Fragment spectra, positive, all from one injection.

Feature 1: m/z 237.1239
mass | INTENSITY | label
120.081 | 100 | C8H10N+
166.086 | 86 | C9H12NO2+
237.123 | 10 | C12H17N2O3+ (precursor)
191.118 | 8 | C11H15N2O+
86.096 | 6 | C5H12N+
87.100 | 3 | 
201.923 | 3 | 
149.060 | 3 | 
81.070 | 2 | 
Ion C12H17N2O3+, likely [M+H]+ of C12H16N2O3; structure open. (p = 1.00). RT 3.2 min.
Possible structures for C12H16N2O3 [M+H]+ (probability): Ala-phe, CC(N)C(=O)NC(Cc1ccccc1)C(=O)O 31%; other 69%

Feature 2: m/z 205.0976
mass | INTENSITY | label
188.071 | 100 | C11H10NO2+
146.060 | 86 | C9H8NO+
118.065 | 34 | C8H8N+
144.081 | 17 | C10H10N+
159.092 | 9 | C10H11N2+ tryptophan immonium
132.081 | 8 | C9H10N+
170.060 | 6 | C11H8NO+
143.073 | 4 | 
142.065 | 4 | C10H8N+
130.065 | 4 | C9H8N+ indolylmethyl (quinolinium)
205.098 | 2 | C11H13N2O2+ (precursor)
117.070 | 2 | C9H9+
115.054 | 2 | C9H7+
74.024 | 2 | C2H4NO2+
160.076 | 1 | C10H10NO+
117.057 | 1 | 
Tryptophan, C11H12N2O2, [M+H]+, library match (level 2). SMILES NC(Cc1c[nH]c2ccccc12)C(=O)O. RT 3.1 min.

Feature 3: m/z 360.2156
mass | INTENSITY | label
86.096 | 100 | C5H12N+
72.081 | 66 | C4H10N+
185.165 | 41 | C10H21N2O+
213.160 | 37 | C11H21N2O2+
148.061 | 15 | C5H10NO4+
261.144 | 9 | C11H21N2O5+
84.081 | 9 | C5H10N+
55.055 | 7 | C4H7+
102.091 | 6 | C5H12NO+
260.111 | 5 | 
130.050 | 5 | C5H8NO3+
102.054 | 4 | 
102.045 | 3 | 
83.924 | 3 | 
53.075 | 3 | 
Ion C16H30N3O6+, likely [M+H]+ of C16H29N3O6; structure open. (p = 0.97). RT 3.2 min.
Possible structures for C16H29N3O6 [M+H]+ (probability): Ile-Val-Glu, CCC(C)C(N)C(=O)NC(C(=O)NC(CCC(=O)O)C(=O)O)C(C)C 48%; Leu-Val-Glu, CC(C)CC(N)C(=O)NC(C(=O)NC(CCC(=O)O)C(=O)O)C(C)C 6%; Val-Ile-Glu, CCC(C)C(NC(=O)C(N)C(C)C)C(=O)NC(CCC(=O)O)C(=O)O 4%; other 42%

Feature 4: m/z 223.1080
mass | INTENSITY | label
120.081 | 100 | C8H10N+ phenylalanine immonium
166.086 | 39 | C9H12NO2+
177.102 | 14 | C10H13N2O+
149.023 | 4 | 
223.109 | 4 | C11H15N2O3+ (precursor)
103.054 | 3 | C8H7+
131.049 | 2 | C9H7O+
107.049 | 2 | 
177.055 | 1 | 
149.060 | 1 | C9H9O2+
177.207 | 1 | 
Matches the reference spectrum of Glycyl-L-phenylalanine. Formula C11H14N2O3, ion [M+H]+, structure c1ccc(CC(NC(=O)CN)C(=O)O)cc1. RT 3.1 min.

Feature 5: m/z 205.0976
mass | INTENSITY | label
188.071 | 100 | C11H10NO2+
146.060 | 87 | C9H8NO+
118.065 | 36 | C8H8N+
149.023 | 18 | 
144.081 | 18 | C10H10N+
163.941 | 16 | 
55.935 | 12 | 
132.081 | 11 | C9H10N+
128.951 | 9 | 
181.951 | 8 | 
120.081 | 8 | 
170.060 | 7 | C11H8NO+
159.092 | 7 | C10H11N2+
90.948 | 5 | 
143.073 | 5 | 
146.962 | 5 | 
105.935 | 4 | 
205.098 | 4 | C11H13N2O2+ (precursor)
57.070 | 3 | 
118.943 | 3 | 
117.070 | 3 | C9H9+
123.080 | 3 | 
Level 3: C11H12N2O2 | [M+H]+ | Tryptophan or isomer | C(N)(Cc1c[nH]c2ccccc12)C(=O)O The isomer O=C(O)CNCc1c[nH]c2ccccc12 fits about as well. RT 3.2 min.

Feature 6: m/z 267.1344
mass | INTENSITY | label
74.060 | 100 | C3H8NO+
120.081 | 46 | C8H10N+ phenylalanine immonium
166.086 | 36 | C9H12NO2+
267.134 | 20 | C13H19N2O4+ (precursor)
56.050 | 16 | C3H6N+
249.123 | 9 | C13H17N2O3+
221.128 | 6 | C12H17N2O2+
58.065 | 4 | C3H8N+
57.034 | 3 | C3H5O+
72.081 | 3 | C4H10N+
107.049 | 3 | 
91.054 | 2 | C7H7+ benzyl/tropylium
Neutral formula C13H18N2O4 ([M+H]+); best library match H-Thr-Phe-OH, SMILES CC(O)C(N)C(=O)NC(Cc1ccccc1)C(=O)O. RT 3.2 min.

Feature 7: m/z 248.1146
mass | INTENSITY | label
248.114 | 100 | C11H14N5O2+ (precursor)
230.104 | 23 | C11H12N5O+
215.080 | 17 | C10H9N5O+•
217.096 | 7 | C10H11N5O+•
202.073 | 6 | C9H8N5O+
214.074 | 4 | 
218.103 | 4 | C10H12N5O+
189.101 | 2 | 
233.818 | 2 | 
203.079 | 2 | 
Ion C11H14N5O2+, likely [M+H]+ of C11H13N5O2; structure open. (p = 0.77). RT 3.1 min.
Possible structures for C11H13N5O2 [M+H]+ (probability): CC(CO)c1cn2c3nc[nH]c3c(=O)n(C)c2n1 (in silico) 17%; other 83%

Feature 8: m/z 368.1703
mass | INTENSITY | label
123.044 | 100 | C7H7O2+
149.060 | 70 | C9H9O2+
205.087 | 39 | C12H13O3+
110.071 | 36 | 
285.111 | 26 | C17H17O4+
267.101 | 26 | C17H15O3+
159.080 | 25 | C11H11O+
145.065 | 20 | C10H9O+
187.076 | 17 | C12H11O2+
175.075 | 16 | C11H11O2+
303.123 | 16 | C17H19O5+
131.049 | 14 | C9H7O+
297.112 | 12 | C18H17O4+
312.304 | 9 | 
107.049 | 8 | C7H7O+
84.081 | 7 | 
114.017 | 7 | 
128.133 | 7 | 
72.081 | 6 | 
58.991 | 6 | 
Ion C18H26NO7+, likely [M+NH4]+ of C18H22O7; structure open. (p = 0.97). RT 3.2 min.
Possible structures for C18H22O7 [M+NH4]+ (probability): OCC(Cc1ccc(O)c(O)c1)C(CO)C(O)c1ccc(O)c(O)c1 (in silico) 10%; other 90%

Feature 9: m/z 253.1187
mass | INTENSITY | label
120.081 | 100 | C8H10N+
166.086 | 68 | C9H12NO2+
60.045 | 53 | C2H6NO+
253.118 | 24 | C12H17N2O4+ (precursor)
207.113 | 17 | C11H15N2O2+
197.117 | 9 | C11H17O3+
144.080 | 7 | C10H10N+
213.961 | 6 | 
130.153 | 6 | 
67.030 | 5 | 
Ser-phe, NC(CO)C(=O)NC(Cc1ccccc1)C(=O)O or a close isomer (C12H16N2O4, [M+H]+). (p = 0.92). RT 3.0 min.
Possible structures for C12H16N2O4 [M+H]+ (probability): Ser-phe, NC(CO)C(=O)NC(Cc1ccccc1)C(=O)O 92%; other 8%

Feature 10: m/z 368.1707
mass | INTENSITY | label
123.044 | 100 | C7H7O2+
149.060 | 70 | C9H9O2+
205.086 | 36 | C12H13O3+
285.112 | 23 | C17H17O4+
187.075 | 22 | C12H11O2+
267.101 | 21 | C17H15O3+
145.065 | 20 | C10H9O+
159.080 | 18 | C11H11O+
175.076 | 17 | C11H11O2+
110.072 | 16 | 
303.124 | 15 | C17H19O5+
131.049 | 14 | C9H7O+
279.102 | 10 | C18H15O3+
297.112 | 8 | C18H17O4+
177.091 | 8 | C11H13O2+
103.054 | 7 | C8H7+
141.070 | 6 | C11H9+
237.135 | 6 | 
157.065 | 5 | C11H9O+
147.080 | 5 | C10H11O+
166.086 | 4 | C9H12NO2+
131.085 | 4 | C10H11+
Ion C18H26NO7+, likely [M+NH4]+ of C18H22O7; structure open. (p = 0.99). RT 3.2 min.
Possible structures for C18H22O7 [M+NH4]+ (probability): OCC(Cc1ccc(O)c(O)c1)C(CO)C(O)c1ccc(O)c(O)c1 (in silico) 10%; other 90%

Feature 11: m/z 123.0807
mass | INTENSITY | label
123.080 | 100 | C8H11O+ (precursor)
95.049 | 17 | C6H7O+
67.054 | 7 | C5H7+
95.086 | 6 | C7H11+
96.044 | 5 | 
105.070 | 3 | C8H9+
94.907 | 3 | 
80.049 | 2 | 
The ion is C8H11O+. (p = 1.00). RT 3.1 min.

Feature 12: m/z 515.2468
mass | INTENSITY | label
70.065 | 100 | C4H8N+
302.134 | 73 | C12H20N3O6+
155.081 | 13 | C7H11N2O2+
72.081 | 11 | C4H10N+
127.087 | 11 | C6H11N2O+
186.124 | 9 | C8H16N3O2+
141.102 | 4 | 
205.081 | 3 | 
225.032 | 3 | 
102.055 | 3 | 
352.426 | 3 | 
98.024 | 3 | 
53.953 | 2 | 
103.029 | 2 | 
Ion C21H35N6O9+, likely [M+H]+ of C21H34N6O9; structure open. Likely class: Carboxylic acids and derivatives. (p = 1.00). RT 3.1 min.
Possible structures for C21H34N6O9 [M+H]+ (probability): CC(C)C(NC(=O)C(N)CC(N)=O)C(=O)N1CCCC1C(=O)NCC(=O)NC(CCC(=O)O)C(=O)O (in silico) 21%; other 79%

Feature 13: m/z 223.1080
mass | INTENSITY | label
120.081 | 100 | C8H10N+ phenylalanine immonium
166.086 | 37 | C9H12NO2+
177.102 | 16 | C10H13N2O+
223.107 | 4 | C11H15N2O3+ (precursor)
149.024 | 4 | 
103.054 | 3 | C8H7+
131.050 | 2 | C9H7O+
149.060 | 2 | C9H9O2+
177.055 | 1 | 
107.049 | 1 | 
Putatively Glycyl-L-phenylalanine (C11H14N2O3, [M+H]+): NCC(=O)NC(Cc1ccccc1)C(=O)O. RT 3.1 min.

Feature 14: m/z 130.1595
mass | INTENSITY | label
130.159 | 100 | C8H20N+ (precursor)
88.112 | 41 | C5H14N+
87.004 | 20 | 
74.096 | 13 | C4H12N+
57.070 | 8 | C4H9+
74.024 | 8 | 
89.940 | 6 | 
77.999 | 5 | 
113.964 | 3 | 
71.929 | 3 | 
107.950 | 3 | 
84.044 | 3 | 
84.081 | 3 | 
86.006 | 1 | 
85.065 | 1 | 
125.961 | 1 | 
72.937 | 1 | 
97.007 | 1 | 
96.010 | 1 | 
112.076 | 1 | 
102.092 | 1 | 
78.997 | 1 | 
The ion is C8H20N+. (p = 1.00). RT 3.3 min.

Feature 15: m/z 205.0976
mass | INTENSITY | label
188.071 | 100 | C11H10NO2+
146.060 | 90 | C9H8NO+
118.065 | 36 | C8H8N+
144.081 | 18 | C10H10N+
159.092 | 10 | C10H11N2+ tryptophan immonium
132.081 | 10 | C9H10N+
170.060 | 8 | C11H8NO+
143.073 | 5 | 
142.065 | 4 | C10H8N+
130.065 | 3 | C9H8N+ indolylmethyl (quinolinium)
117.070 | 3 | C9H9+
115.054 | 2 | C9H7+
205.097 | 2 | C11H13N2O2+ (precursor)
74.024 | 2 | C2H4NO2+
160.075 | 1 | C10H10NO+
117.057 | 1 | 
Level 2: Tryptophan | C11H12N2O2 | [M+H]+ | c12ccccc1[nH]cc2CC(N)C(=O)O. RT 3.1 min.

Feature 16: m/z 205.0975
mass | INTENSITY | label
188.071 | 100 | C11H10NO2+
146.060 | 91 | C9H8NO+
118.065 | 35 | C8H8N+
144.081 | 20 | C10H10N+
159.092 | 9 | C10H11N2+ tryptophan immonium
132.081 | 9 | C9H10N+
170.060 | 6 | C11H8NO+
143.073 | 5 | 
142.065 | 4 | C10H8N+
130.065 | 3 | C9H8N+ indolylmethyl (quinolinium)
117.070 | 2 | C9H9+
115.054 | 2 | C9H7+
74.024 | 2 | C2H4NO2+
149.023 | 2 | 
205.097 | 2 | C11H13N2O2+ (precursor)
55.935 | 2 | 
91.054 | 1 | C7H7+
163.940 | 1 | 
160.075 | 1 | C10H10NO+
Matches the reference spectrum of Tryptophan. Formula C11H12N2O2, ion [M+H]+, structure NC(Cc1c[nH]c2ccccc12)C(=O)O. RT 3.0 min.

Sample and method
Sample origin: Mus musculus
MS platform: Q Exactive
Data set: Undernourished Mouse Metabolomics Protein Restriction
